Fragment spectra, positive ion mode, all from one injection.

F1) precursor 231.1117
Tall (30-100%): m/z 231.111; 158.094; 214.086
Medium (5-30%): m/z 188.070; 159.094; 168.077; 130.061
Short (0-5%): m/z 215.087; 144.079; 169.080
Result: [M+H]+, C13H14N2O2, C1(C(=O)O)Cc2c([nH]c3ccccc23)C(C)N1, Tetrahydroharman-3-carboxylic acid [level 2]. (Alkaloids and derivatives / Harmala alkaloids). tR 2.2 min.
Annotated peaks: 231.111 C13H15N2O2+ precursor | 214.086 C13H12NO2+ | 188.070 C11H10NO2+ | 158.094 C11H12N+ | 144.079 C10H10N+

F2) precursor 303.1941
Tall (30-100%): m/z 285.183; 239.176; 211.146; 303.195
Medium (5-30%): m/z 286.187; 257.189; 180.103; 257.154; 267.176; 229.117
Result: Ion formula C19H27O3+; adduct and structure open. (p = 0.95). tR 2.9 min.
Annotated peaks: 303.195 C19H27O3+ precursor | 285.183 C19H25O2+ | 267.176 C19H23O+ | 257.189 C18H25O+ | 257.154 C17H21O2+ | 239.176 C18H23+ | 211.146 C16H19+

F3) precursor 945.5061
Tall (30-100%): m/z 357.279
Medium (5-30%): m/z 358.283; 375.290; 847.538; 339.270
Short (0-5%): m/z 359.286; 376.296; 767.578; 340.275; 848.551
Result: Ion formula C48H81O14S2+; adduct and structure open. Class: Steroids and steroid derivatives. (p = 0.99). tR 3.6 min.
Possible structures for C24H40O7S [2M+H]+ (probability): 0.13 Ursodeoxycholic acid 3-sulfate, CC(CCC(=O)O)C1CCC2C3C(O)CC4CC(OS(=O)(=O)O)CCC4(C)C3CCC12C | 0.12 CC(CCC(=O)O)C1CCC2C3CCC4CC(OS(=O)(=O)O)CCC4(C)C3CC(O)C12C | 0.06 deoxycholic acid 12-sulfate, CC(CCC(=O)O)C1CCC2C3CCC4CC(O)CCC4(C)C3CC(OS(=O)(=O)O)C12C | 0.04 Chenodeoxycholic acid sulfate, CC(CCC(=O)O)C1CCC2C3C(OS(=O)(=O)O)CC4CC(O)CCC4(C)C3CCC12C | 0.65 something else
Annotated peaks: 847.538 C48H79O10S+

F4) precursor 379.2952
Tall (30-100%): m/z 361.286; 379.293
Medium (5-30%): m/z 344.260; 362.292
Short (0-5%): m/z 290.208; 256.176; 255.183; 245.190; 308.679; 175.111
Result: Ion C22H39N2O3+, likely [M+H]+ of C22H38N2O3; structure open. (p = 0.83). tR 3.5 min.
Annotated peaks: 379.293 C22H39N2O3+ precursor | 361.286 C22H37N2O2+ | 344.260 C22H34NO2+ | 290.208 C18H28NO2+

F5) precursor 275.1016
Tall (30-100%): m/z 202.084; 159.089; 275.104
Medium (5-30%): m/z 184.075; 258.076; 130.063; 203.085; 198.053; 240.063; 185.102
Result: Ion C14H15N2O4+, likely [M+H]+ of C14H14N2O4; structure open. Class: Harmala alkaloids. (p = 0.93). tR 2.4 min.
Possible structures for C14H14N2O4 [M+H]+ (probability): 0.23 CC1(C(=O)O)NC(C(=O)O)Cc2c1[nH]c1ccccc21 | 0.10 O=C(O)CC1NC(C(=O)O)Cc2c1[nH]c1ccccc21 (in silico) | 0.67 something else
Annotated peaks: 275.104 C14H15N2O4+ precursor | 258.076 C14H12NO4+ | 240.063 C14H10NO3+ | 202.084 C12H12NO2+ | 198.053 C12H8NO2+ | 184.075 C12H10NO+ | 130.063 C9H8N+

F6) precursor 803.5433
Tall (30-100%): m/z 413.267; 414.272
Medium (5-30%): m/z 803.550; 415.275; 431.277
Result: Ion formula C48H76NaO8+; adduct and structure open. Class: Steroids and steroid derivatives. (p = 1.00). tR 4.0 min.

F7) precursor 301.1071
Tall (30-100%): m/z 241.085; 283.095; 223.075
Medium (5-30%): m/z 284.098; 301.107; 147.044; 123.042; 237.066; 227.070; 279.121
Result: Ion formula C17H17O5+; adduct and structure open. (p = 0.95). tR 2.6 min.
Possible structures for C17H16O5 [M+H]+ (probability): 0.10 Cc1coc2c(C)c3oc(=O)c(CCC(=O)O)c(C)c3cc12 | 0.05 Cc1oc2cc3oc(=O)c(CCC(=O)O)c(C)c3cc2c1C | 0.85 something else
Annotated peaks: 301.107 C17H17O5+ precursor | 283.095 C17H15O4+ | 241.085 C15H13O3+ | 227.070 C14H11O3+ | 223.075 C15H11O2+ | 147.044 C9H7O2+ | 123.042 C7H7O2+

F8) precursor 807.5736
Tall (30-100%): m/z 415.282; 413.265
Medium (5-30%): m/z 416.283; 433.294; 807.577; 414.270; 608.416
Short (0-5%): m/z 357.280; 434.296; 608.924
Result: Ion formula C48H80NaO8+; adduct and structure open. Class: Steroids and steroid derivatives. (p = 1.00). tR 4.1 min.
Annotated peaks: 807.577 C48H80NaO8+ precursor | 357.280 C24H37O2+

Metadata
Species: Homo sapiens
Instrument: maXis
This injection: clinical group: healthy; material: feces
Data set: DrugMetabolism
